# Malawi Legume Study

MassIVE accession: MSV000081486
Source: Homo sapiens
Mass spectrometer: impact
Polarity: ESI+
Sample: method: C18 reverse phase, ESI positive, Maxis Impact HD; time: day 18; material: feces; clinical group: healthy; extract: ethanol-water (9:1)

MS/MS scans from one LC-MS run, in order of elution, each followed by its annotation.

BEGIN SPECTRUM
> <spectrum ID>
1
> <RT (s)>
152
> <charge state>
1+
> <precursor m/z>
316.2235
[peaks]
1. Mz:86.0955, rel:52, id:C5H12N+
2. Mz:105.0337, rel:3
3. Mz:132.1012, rel:19, id:C6H14NO2+
4. Mz:133.1050, rel:3
5. Mz:136.0721, rel:3
6. Mz:149.0589, rel:11, id:C9H9O2+
7. Mz:157.1337, rel:100, id:C8H17N2O+
8. Mz:158.1343, rel:5
9. Mz:159.1414, rel:3
10. Mz:166.0370, rel:3
11. Mz:185.1286, rel:100, id:C9H17N2O2+
12. Mz:186.1292, rel:13
13. Mz:245.1860, rel:12, id:C12H25N2O3+ (C3H5NO lost)
14. Mz:246.1880, rel:2
15. Mz:316.2237, rel:14, id:precursor
END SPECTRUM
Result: C15H30N3O4+; most likely C15H29N3O4 as [M+H]+. No structure assigned. Estimated probability 0.95.
Ranked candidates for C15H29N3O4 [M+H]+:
Ala-Ile-Ile, CCC(C)C(NC(=O)C(NC(=O)C(C)N)C(C)CC)C(=O)O (0.08)
Ala-Ile-Leu, CCC(C)C(NC(=O)C(C)N)C(=O)NC(CC(C)C)C(=O)O (0.06)
Ala-Leu-Ile, CCC(C)C(NC(=O)C(CC(C)C)NC(=O)C(C)N)C(=O)O (0.05)
Ala-Leu-Leu, CC(C)CC(NC(=O)C(CC(C)C)NC(=O)C(C)N)C(=O)O (0.03)
something else (0.78)

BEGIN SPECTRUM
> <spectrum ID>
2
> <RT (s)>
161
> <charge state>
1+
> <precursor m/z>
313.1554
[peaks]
1. Mz:84.0755, rel:9
2. Mz:91.0543, rel:7, id:C7H7+
3. Mz:105.0339, rel:11, id:C7H5O+
4. Mz:120.0804, rel:100, id:C8H10N+
5. Mz:121.0748, rel:10
6. Mz:131.0016, rel:8
7. Mz:136.0718, rel:9
8. Mz:149.0587, rel:40, id:C9H9O2+
9. Mz:151.0060, rel:8
10. Mz:164.1065, rel:8, id:C10H14NO+
11. Mz:166.0849, rel:12
12. Mz:168.9159, rel:8
13. Mz:187.0308, rel:11
14. Mz:194.9397, rel:8
15. Mz:205.0457, rel:8
16. Mz:211.0320, rel:20
17. Mz:214.0466, rel:8
18. Mz:227.0369, rel:13
19. Mz:229.0053, rel:12
20. Mz:229.0378, rel:27
21. Mz:240.0505, rel:9
22. Mz:262.9164, rel:10
23. Mz:280.1115, rel:8
24. Mz:285.1572, rel:12
25. Mz:286.1554, rel:8
26. Mz:298.9244, rel:10
27. Mz:311.2748, rel:8
28. Mz:313.1555, rel:55, id:precursor
END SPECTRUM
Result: C18H21N2O3+; most likely C18H20N2O3 as [M+H]+. No structure assigned. Estimated probability 0.94.
Ranked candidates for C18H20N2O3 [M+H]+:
Phe-Phe, NC(Cc1ccccc1)C(=O)NC(Cc1ccccc1)C(=O)O (0.26)
something else (0.74)

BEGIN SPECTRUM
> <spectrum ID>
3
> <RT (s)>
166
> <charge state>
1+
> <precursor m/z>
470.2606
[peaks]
1. Mz:84.0422, rel:19
2. Mz:86.0964, rel:6, id:C5H12N+
3. Mz:101.0715, rel:38, id:C4H9N2O+
4. Mz:129.0647, rel:11
5. Mz:132.1035, rel:13
6. Mz:147.0461, rel:10
7. Mz:183.1135, rel:46, id:C9H15N2O2+
8. Mz:184.1196, rel:9
9. Mz:197.1290, rel:10, id:C10H17N2O2+
10. Mz:204.1020, rel:7, id:C12H14NO2+
11. Mz:211.1076, rel:13, id:C10H15N2O3+
12. Mz:212.1099, rel:10
13. Mz:242.1432, rel:14
14. Mz:243.1362, rel:25
15. Mz:257.1889, rel:6, id:C18H25O+
16. Mz:260.1633, rel:48, id:C16H22NO2+
17. Mz:275.1678, rel:8
18. Mz:292.2076, rel:7
19. Mz:311.1765, rel:14, id:C19H23N2O2+
20. Mz:311.7960, rel:7
21. Mz:322.1990, rel:6
22. Mz:339.1137, rel:7
23. Mz:339.1670, rel:100, id:C15H23N4O5+
24. Mz:340.1666, rel:16, id:C19H22N3O3+
25. Mz:363.1355, rel:7
26. Mz:452.2498, rel:14, id:C21H34N5O6+ (H2O lost)
27. Mz:468.2508, rel:28
28. Mz:470.2602, rel:41, id:precursor
END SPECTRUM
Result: C21H36N5O7+; most likely C21H35N5O7 as [M+H]+. No structure assigned. Class: Polypeptides. Estimated probability 0.92.
Ranked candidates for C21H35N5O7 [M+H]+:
CC(C)CC(NC(=O)C(CCC(N)=O)NC(=O)C(NC(=O)C1CCC(=O)N1)C(C)C)C(=O)O (in silico) (0.12)
CCC(C)C(NC(=O)C(CCC(N)=O)NC(=O)C(NC(=O)C1CCC(=O)N1)C(C)C)C(=O)O (in silico) (0.07)
something else (0.81)

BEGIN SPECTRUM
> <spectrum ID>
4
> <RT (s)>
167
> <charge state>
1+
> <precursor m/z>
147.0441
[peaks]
1. Mz:91.0550, rel:3, id:C7H7+ (C2O2 lost)
2. Mz:109.0298, rel:4
3. Mz:119.0481, rel:29, id:C8H7O+ (CO lost)
4. Mz:120.0476, rel:3
5. Mz:122.0137, rel:4
6. Mz:124.0132, rel:5
7. Mz:130.0859, rel:3
8. Mz:137.0425, rel:3
9. Mz:147.0441, rel:100, id:precursor
END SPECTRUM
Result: The ion is C9H7O2+. Possibly formed in the source. Estimated probability 1.00.

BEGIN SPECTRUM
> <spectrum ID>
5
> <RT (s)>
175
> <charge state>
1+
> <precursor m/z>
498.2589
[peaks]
1. Mz:86.0968, rel:3, id:C5H12N+
2. Mz:145.0279, rel:8, id:C9H5O2+
3. Mz:149.0619, rel:5
4. Mz:156.0757, rel:3, id:C6H10N3O2+
5. Mz:177.0544, rel:48, id:C10H9O3+
6. Mz:178.0602, rel:7
7. Mz:199.1809, rel:5, id:C11H23N2O+
8. Mz:210.1113, rel:4, id:C11H16NO3+
9. Mz:216.9677, rel:4
10. Mz:218.0161, rel:3
11. Mz:234.1151, rel:23, id:C16H14N2+•
12. Mz:236.1336, rel:4
13. Mz:251.1387, rel:4, id:C13H19N2O3+
14. Mz:266.0934, rel:4
15. Mz:279.1761, rel:3
16. Mz:295.0965, rel:4, id:C18H15O4+
17. Mz:300.1533, rel:4, id:C13H22N3O5+
18. Mz:304.2068, rel:3, id:C22H26N+
19. Mz:305.1912, rel:9, id:C22H25O+
20. Mz:322.2138, rel:49
21. Mz:323.2166, rel:12
22. Mz:336.0565, rel:4
23. Mz:358.9734, rel:4
24. Mz:389.1223, rel:5
25. Mz:394.0824, rel:4
26. Mz:430.7616, rel:4
27. Mz:484.9171, rel:5
28. Mz:498.2599, rel:100, id:precursor
END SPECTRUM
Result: C27H36N3O6+; most likely C27H35N3O6 as [M+H]+. No structure assigned. Estimated probability 0.98.
Ranked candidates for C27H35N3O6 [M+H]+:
Di-feruloyl-spermidine, COc1cc(C=CC(=O)NCCCCNCCCNC(=O)C=Cc2ccc(O)c(OC)c2)ccc1O (0.30)
COc1ccc(C=CC(=O)NCCCCNCCCNC(=O)C=Cc2ccc(OC)c(O)c2)cc1O (in silico) (0.08)
COc1cc(C=CC(=O)NCCCN(CCCCN)C(=O)C=Cc2ccc(O)c(OC)c2)ccc1O (0.04)
something else (0.58)
